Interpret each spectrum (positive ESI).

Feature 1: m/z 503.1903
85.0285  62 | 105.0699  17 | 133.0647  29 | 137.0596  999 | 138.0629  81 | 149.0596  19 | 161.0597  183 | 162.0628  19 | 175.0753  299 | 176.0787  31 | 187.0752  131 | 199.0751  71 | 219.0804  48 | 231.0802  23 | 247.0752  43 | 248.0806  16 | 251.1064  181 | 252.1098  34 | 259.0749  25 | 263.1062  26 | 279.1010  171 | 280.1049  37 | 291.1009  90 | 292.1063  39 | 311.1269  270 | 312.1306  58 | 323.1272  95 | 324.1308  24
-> The ion is C26H31O10+. Retention 2.5 min.
Peak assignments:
323.1272 C20H19O4+
311.1269 C19H19O4+
291.1009 C19H15O3+
279.1010 C18H15O3+
251.1064 C17H15O2+
247.0752 C17H11O2+
219.0804 C16H11O+
199.0751 C13H11O2+
187.0752 C12H11O2+
175.0753 C11H11O2+
161.0597 C10H9O2+
85.0285 C4H5O2+

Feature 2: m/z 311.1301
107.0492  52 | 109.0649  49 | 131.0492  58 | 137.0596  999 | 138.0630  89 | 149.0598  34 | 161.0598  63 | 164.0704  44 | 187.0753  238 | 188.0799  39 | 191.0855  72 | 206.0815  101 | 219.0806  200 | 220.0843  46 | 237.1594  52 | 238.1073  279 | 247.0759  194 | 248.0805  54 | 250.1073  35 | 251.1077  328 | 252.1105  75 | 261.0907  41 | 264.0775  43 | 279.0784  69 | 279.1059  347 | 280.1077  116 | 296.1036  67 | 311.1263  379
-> Not annotated. Retention 2.4 min.

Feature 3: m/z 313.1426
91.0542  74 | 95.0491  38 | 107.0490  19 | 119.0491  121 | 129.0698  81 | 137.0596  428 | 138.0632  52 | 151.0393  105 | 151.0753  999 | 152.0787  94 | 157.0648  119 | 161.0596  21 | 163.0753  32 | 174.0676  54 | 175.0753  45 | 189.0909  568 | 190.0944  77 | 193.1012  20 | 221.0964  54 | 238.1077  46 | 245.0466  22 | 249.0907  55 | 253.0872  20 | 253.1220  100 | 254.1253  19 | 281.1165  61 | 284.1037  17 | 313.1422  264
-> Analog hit: 1-(4-hydroxy-3-methoxyphenyl)-6-methoxy-2,3-dimethyl-3,4-dihydro-1H-naphthalene-2,7-diol | COc1cc(C2c3cc(O)c(OC)cc3CC(C)C2(C)O)ccc1O | [M+H-H2O]+ | delta -14.0157 | -CH2. Ion formula C19H21O4+. The scaffold is a hypothesis. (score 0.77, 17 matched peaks). Retention 2.5 min.
Peak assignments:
313.1422 C19H21O4+ (precursor)
189.0909 C12H13O2+
175.0753 C11H11O2+
157.0648 C11H9O+
151.0753 C9H11O2+
129.0698 C10H9+
119.0491 C8H7O+
107.0490 C7H7O+
91.0542 C7H7+

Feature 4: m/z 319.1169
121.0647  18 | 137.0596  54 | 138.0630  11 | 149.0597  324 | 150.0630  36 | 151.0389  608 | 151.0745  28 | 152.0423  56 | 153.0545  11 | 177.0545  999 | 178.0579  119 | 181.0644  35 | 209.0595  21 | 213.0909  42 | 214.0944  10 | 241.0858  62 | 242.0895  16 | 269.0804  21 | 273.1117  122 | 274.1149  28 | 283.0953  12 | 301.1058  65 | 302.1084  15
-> Ion C17H19O6+, likely [M+H]+ of C17H18O6; structure open. Retention 2.5 min.
Chance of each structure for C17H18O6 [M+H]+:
COc1cc(C(=O)C(CO)c2ccc(O)c(OC)c2)ccc1O 0.41
Erone, COc1cc(C(=O)C(CO)Oc2ccccc2OC)ccc1O 0.18
COc1ccc(C(=O)C(O)Cc2ccc(O)c(OC)c2)c(O)c1 0.07
COc1ccc(O)c(C(=O)C(CO)c2ccc(OC)c(O)c2)c1 0.04
something else 0.30
Peak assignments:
301.1058 C17H17O5+
273.1117 C16H17O4+
241.0858 C15H13O3+
213.0909 C14H13O2+
177.0545 C10H9O3+
151.0389 C8H7O3+
149.0597 C9H9O2+

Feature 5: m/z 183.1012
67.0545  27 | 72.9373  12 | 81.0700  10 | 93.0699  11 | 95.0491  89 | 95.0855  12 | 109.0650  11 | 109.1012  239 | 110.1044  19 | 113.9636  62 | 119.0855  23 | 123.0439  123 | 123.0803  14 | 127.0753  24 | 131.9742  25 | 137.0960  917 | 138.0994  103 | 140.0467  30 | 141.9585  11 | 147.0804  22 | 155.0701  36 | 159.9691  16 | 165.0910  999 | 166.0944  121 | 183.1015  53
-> The ion is C10H15O3+. May be an in-source fragment. Retention 2.5 min.
Peak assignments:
183.1015 C10H15O3+ (precursor)
165.0910 C10H13O2+
137.0960 C9H13O+
123.0439 C7H7O2+
109.1012 C8H13+
95.0491 C6H7O+

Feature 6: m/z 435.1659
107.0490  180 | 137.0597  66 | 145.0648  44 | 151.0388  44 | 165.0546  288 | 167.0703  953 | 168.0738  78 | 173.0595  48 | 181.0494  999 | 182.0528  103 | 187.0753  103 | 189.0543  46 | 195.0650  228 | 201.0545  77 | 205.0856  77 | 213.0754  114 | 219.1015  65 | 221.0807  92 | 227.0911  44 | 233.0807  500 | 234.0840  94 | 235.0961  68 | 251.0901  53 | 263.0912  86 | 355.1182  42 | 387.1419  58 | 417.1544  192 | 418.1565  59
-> Ion C22H27O9+, likely [M+H]+ of C22H26O9; structure open. Class: Furanoid lignans. Retention 2.5 min.
Chance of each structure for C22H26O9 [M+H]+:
Ciwujiatone, COc1cc(C(=O)C2COC(c3cc(OC)c(O)c(OC)c3)C2CO)cc(OC)c1O 0.45
COc1cc(C2OCC3C2COC3(O)c2cc(OC)c(O)c(OC)c2)cc(OC)c1O (in silico) 0.03
something else 0.52
Peak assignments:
417.1544 C22H25O8+
387.1419 C21H23O7+
355.1182 C20H19O6+
263.0912 C14H15O5+
251.0901 C13H15O5+
235.0961 C13H15O4+
233.0807 C13H13O4+
227.0911 C11H15O5+
221.0807 C12H13O4+
219.1015 C13H15O3+
213.0754 C10H13O5+
205.0856 C12H13O3+
201.0545 C12H9O3+
195.0650 C10H11O4+
189.0543 C11H9O3+
187.0753 C12H11O2+
181.0494 C9H9O4+
173.0595 C11H9O2+
167.0703 C9H11O3+
165.0546 C9H9O3+
151.0388 C8H7O3+
145.0648 C10H9O+
107.0490 C7H7O+

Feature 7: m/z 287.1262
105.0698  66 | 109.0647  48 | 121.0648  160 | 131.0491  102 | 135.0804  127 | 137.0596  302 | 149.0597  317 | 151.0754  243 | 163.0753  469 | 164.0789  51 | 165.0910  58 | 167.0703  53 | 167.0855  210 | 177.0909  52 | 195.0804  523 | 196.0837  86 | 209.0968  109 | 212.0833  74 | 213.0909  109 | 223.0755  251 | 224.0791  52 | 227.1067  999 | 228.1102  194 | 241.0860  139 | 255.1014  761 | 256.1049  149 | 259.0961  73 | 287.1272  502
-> The ion is C17H19O4+. Class: Stilbenes. Retention 2.5 min.
Peak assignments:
287.1272 C17H19O4+ (precursor)
259.0961 C15H15O4+
255.1014 C16H15O3+
241.0860 C15H13O3+
227.1067 C15H15O2+
223.0755 C15H11O2+
213.0909 C14H13O2+
209.0968 C15H13O+
195.0804 C14H11O+
177.0909 C11H13O2+
167.0855 C13H11+
167.0703 C9H11O3+
165.0910 C10H13O2+
163.0753 C10H11O2+
151.0754 C9H11O2+
149.0597 C9H9O2+
135.0804 C9H11O+
131.0491 C9H7O+
109.0647 C7H9O+
105.0698 C8H9+

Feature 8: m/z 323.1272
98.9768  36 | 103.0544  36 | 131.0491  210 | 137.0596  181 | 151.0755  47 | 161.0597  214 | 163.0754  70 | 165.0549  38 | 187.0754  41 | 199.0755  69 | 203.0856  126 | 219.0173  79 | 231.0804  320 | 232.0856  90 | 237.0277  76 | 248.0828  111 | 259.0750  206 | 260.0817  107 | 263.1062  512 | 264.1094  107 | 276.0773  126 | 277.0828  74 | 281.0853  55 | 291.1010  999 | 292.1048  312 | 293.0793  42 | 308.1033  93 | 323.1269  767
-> The ion is C20H19O4+. Retention 2.4 min.
Peak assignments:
323.1269 C20H19O4+ (precursor)
293.0793 C18H13O4+
291.1010 C19H15O3+
276.0773 C18H12O3+•
263.1062 C18H15O2+
260.0817 C18H12O2+•
259.0750 C18H11O2+
248.0828 C17H12O2+•
231.0804 C17H11O+
203.0856 C16H11+
199.0755 C13H11O2+
187.0754 C12H11O2+
163.0754 C10H11O2+
161.0597 C10H9O2+
151.0755 C9H11O2+
131.0491 C9H7O+

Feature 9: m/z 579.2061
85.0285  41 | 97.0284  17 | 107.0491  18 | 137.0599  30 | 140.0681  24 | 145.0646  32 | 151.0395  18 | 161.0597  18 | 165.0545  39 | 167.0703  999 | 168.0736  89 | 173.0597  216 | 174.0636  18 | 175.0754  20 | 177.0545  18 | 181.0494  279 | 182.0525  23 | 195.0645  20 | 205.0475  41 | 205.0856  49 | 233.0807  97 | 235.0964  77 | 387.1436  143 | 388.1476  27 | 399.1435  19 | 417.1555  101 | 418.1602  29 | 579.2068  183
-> The ion is C28H35O13+. Retention 2.5 min.
Chance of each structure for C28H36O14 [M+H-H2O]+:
COc1cc(C2OCC3(OC4OC(CO)C(O)C(O)C4O)C(c4cc(OC)c(O)c(OC)c4)OCC23)cc(OC)c1O 0.15
something else 0.85
Peak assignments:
579.2068 C28H35O13+ (precursor)
417.1555 C22H25O8+
387.1436 C21H23O7+
235.0964 C13H15O4+
233.0807 C13H13O4+
205.0856 C12H13O3+
181.0494 C9H9O4+
173.0597 C11H9O2+
167.0703 C9H11O3+
85.0285 C4H5O2+

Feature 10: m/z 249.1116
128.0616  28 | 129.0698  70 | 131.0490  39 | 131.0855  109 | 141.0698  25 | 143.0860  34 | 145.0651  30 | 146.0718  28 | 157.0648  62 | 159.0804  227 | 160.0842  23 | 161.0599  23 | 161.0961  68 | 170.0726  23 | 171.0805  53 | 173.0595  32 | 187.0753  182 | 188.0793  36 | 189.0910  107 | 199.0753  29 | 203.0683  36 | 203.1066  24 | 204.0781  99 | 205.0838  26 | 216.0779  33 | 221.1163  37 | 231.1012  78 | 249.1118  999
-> The ion is C14H17O4+. Retention 2.5 min.
Peak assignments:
249.1118 C14H17O4+ (precursor)
231.1012 C14H15O3+
221.1163 C13H17O3+
216.0779 C13H12O3+•
204.0781 C12H12O3+•
203.1066 C13H15O2+
199.0753 C13H11O2+
189.0910 C12H13O2+
187.0753 C12H11O2+
173.0595 C11H9O2+
171.0805 C12H11O+
170.0726 C12H10O+•
161.0961 C11H13O+
161.0599 C10H9O2+
159.0804 C11H11O+
157.0648 C11H9O+
146.0718 C10H10O+•
145.0651 C10H9O+
143.0860 C11H11+
141.0698 C11H9+
131.0855 C10H11+
131.0490 C9H7O+
129.0698 C10H9+
128.0616 C10H8+•

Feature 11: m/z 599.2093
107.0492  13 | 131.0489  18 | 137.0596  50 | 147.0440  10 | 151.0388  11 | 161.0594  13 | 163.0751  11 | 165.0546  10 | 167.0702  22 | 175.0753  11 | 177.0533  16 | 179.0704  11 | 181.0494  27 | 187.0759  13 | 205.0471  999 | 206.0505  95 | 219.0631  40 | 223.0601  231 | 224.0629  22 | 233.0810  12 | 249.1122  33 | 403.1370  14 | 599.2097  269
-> Ion C29H36NaO12+, likely [M+Na]+ of C29H36O12; structure open. Retention 2.4 min.
Peak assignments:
599.2097 C29H36NaO12+ (precursor)
223.0601 C11H11O5+
219.0631 C10H12NaO4+
205.0471 C9H10NaO4+

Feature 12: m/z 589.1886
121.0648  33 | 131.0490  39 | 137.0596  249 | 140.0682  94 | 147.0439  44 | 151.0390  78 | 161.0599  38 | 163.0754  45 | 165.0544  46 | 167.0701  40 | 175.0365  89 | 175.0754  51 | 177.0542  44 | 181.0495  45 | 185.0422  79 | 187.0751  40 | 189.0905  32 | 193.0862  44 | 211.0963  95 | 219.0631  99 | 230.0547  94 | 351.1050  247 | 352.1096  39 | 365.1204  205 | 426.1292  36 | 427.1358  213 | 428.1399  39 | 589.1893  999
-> Ion C27H34NaO13+, likely [M+Na]+ of C27H34O13; structure open. Retention 2.5 min.
Peak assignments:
589.1893 C27H34NaO13+ (precursor)
427.1358 C21H24NaO8+
426.1292 C21H23NaO8+•
365.1204 C16H22NaO8+
351.1050 C15H20NaO8+
230.0547 C11H11NaO4+•
219.0631 C10H12NaO4+
211.0963 C11H15O4+
193.0862 C11H13O3+
189.0905 C12H13O2+
187.0751 C12H11O2+
185.0422 C6H10NaO5+
181.0495 C9H9O4+
177.0542 C10H9O3+
175.0754 C11H11O2+
175.0365 C8H8NaO3+
167.0701 C9H11O3+
165.0544 C9H9O3+
163.0754 C10H11O2+
161.0599 C10H9O2+
151.0390 C8H7O3+
147.0439 C9H7O2+
131.0490 C9H7O+

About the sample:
Organism: Mus musculus
Acquired on: Q Exactive
Preparation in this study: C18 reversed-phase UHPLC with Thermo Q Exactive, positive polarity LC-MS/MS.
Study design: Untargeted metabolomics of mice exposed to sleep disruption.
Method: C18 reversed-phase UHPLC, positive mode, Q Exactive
Treatment: sleep disruption (group not specified)
Strain: C57BL/6N
Data set: ONR MouseStudy
